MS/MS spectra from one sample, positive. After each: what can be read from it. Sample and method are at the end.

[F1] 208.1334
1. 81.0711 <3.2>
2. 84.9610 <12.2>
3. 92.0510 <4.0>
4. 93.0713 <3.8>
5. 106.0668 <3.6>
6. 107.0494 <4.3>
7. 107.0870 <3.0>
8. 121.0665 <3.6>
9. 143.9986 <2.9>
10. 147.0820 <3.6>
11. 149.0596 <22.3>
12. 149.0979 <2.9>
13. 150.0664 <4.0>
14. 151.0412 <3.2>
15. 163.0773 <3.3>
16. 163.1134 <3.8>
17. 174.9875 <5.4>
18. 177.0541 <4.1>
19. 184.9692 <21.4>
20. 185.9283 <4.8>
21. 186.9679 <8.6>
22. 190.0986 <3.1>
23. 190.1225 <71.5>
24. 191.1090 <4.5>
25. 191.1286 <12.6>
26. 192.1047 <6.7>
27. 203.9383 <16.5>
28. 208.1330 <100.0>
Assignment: Ion formula C12H18NO2+; adduct and structure open. RT = 1.7 min.
Fragment ions: 107.0494 = C7H7O+; 149.0596 = C9H9O2+; 190.1225 = C12H16NO+; 208.1330 = C12H18NO2+ (precursor)

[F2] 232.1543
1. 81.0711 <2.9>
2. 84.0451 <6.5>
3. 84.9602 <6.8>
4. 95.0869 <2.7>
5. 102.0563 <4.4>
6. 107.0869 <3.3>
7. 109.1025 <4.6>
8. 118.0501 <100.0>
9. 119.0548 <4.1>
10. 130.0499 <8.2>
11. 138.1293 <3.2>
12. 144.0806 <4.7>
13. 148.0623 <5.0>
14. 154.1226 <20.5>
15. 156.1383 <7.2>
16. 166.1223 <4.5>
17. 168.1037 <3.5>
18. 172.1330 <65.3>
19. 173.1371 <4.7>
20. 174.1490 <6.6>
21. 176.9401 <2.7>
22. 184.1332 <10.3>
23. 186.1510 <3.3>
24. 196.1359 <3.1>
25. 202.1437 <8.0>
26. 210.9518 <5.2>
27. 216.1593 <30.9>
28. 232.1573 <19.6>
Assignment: Ion formula C11H22NO4+; adduct and structure open. Likely class: Carboxylic acids and derivatives. RT = 1.7 min.
Fragment ions: 84.0451 = C4H6NO+; 118.0501 = C4H8NO3+; 130.0499 = C5H8NO3+; 144.0806 = C10H10N+; 154.1226 = C9H16NO+; 156.1383 = C9H18NO+; 166.1223 = C10H16NO+; 172.1330 = C9H18NO2+; 174.1490 = C9H20NO2+; 184.1332 = C10H18NO2+; 202.1437 = C10H20NO3+; 232.1573 = C11H22NO4+ (precursor)

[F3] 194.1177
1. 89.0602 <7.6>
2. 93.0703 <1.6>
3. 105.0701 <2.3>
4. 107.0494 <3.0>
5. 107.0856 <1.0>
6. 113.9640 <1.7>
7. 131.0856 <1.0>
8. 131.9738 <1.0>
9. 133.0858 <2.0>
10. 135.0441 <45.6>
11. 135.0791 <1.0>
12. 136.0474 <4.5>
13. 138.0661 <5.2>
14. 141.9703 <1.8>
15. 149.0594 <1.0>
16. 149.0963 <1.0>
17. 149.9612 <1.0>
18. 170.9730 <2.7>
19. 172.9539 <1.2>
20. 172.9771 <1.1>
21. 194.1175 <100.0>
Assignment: Ion formula C11H16NO2+; adduct and structure open. RT = 1.8 min.
Fragment ions: 105.0701 = C8H9+; 107.0494 = C7H7O+; 135.0441 = C8H7O2+; 194.1175 = C11H16NO2+ (precursor)

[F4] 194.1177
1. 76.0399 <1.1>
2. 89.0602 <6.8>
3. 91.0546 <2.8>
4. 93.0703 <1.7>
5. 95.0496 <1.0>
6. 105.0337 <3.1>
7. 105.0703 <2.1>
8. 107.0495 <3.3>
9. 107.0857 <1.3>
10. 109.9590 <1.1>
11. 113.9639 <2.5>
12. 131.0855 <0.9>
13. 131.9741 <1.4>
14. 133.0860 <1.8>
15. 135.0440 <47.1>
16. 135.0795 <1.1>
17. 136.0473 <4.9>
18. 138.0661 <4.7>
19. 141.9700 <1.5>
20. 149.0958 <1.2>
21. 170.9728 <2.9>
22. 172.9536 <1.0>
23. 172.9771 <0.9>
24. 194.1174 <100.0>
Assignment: Ion formula C11H16NO2+; adduct and structure open. RT = 1.9 min.
Fragment ions: 91.0546 = C7H7+; 105.0337 = C7H5O+; 105.0703 = C8H9+; 107.0495 = C7H7O+; 135.0440 = C8H7O2+; 194.1174 = C11H16NO2+ (precursor)

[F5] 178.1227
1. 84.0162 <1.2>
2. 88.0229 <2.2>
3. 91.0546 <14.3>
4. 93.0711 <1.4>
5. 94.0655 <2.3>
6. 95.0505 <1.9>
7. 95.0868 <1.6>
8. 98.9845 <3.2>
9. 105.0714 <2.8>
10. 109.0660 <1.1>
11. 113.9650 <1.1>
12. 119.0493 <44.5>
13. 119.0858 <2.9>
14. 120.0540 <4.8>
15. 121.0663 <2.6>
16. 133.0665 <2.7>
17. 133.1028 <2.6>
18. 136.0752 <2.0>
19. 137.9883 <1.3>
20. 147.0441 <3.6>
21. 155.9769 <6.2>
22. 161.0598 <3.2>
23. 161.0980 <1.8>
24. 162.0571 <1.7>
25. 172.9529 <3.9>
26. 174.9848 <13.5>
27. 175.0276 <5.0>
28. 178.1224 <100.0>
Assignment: Ion formula C11H16NO+; adduct and structure open. RT = 1.8 min.
Fragment ions: 91.0546 = C7H7+; 94.0655 = C6H8N+; 119.0493 = C8H7O+; 119.0858 = C9H11+; 136.0752 = C8H10NO+; 178.1224 = C11H16NO+ (precursor)

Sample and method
Study organism: Homo sapiens
MS platform: Q Exactive
Preparation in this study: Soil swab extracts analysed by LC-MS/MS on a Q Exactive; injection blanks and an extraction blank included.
Study design: Soil collected beneath the left hip of two human corpses in a forensic decomposition study was sampled at multiple time points after placement. The design follows soil metabolite changes over days of decomposition, including before and after rupture.
Sample: health: post rupture; setting: pine forest; time: 16 days since placement; material: soil beneath corpse left hip; treatment: corpse decomposition
Project: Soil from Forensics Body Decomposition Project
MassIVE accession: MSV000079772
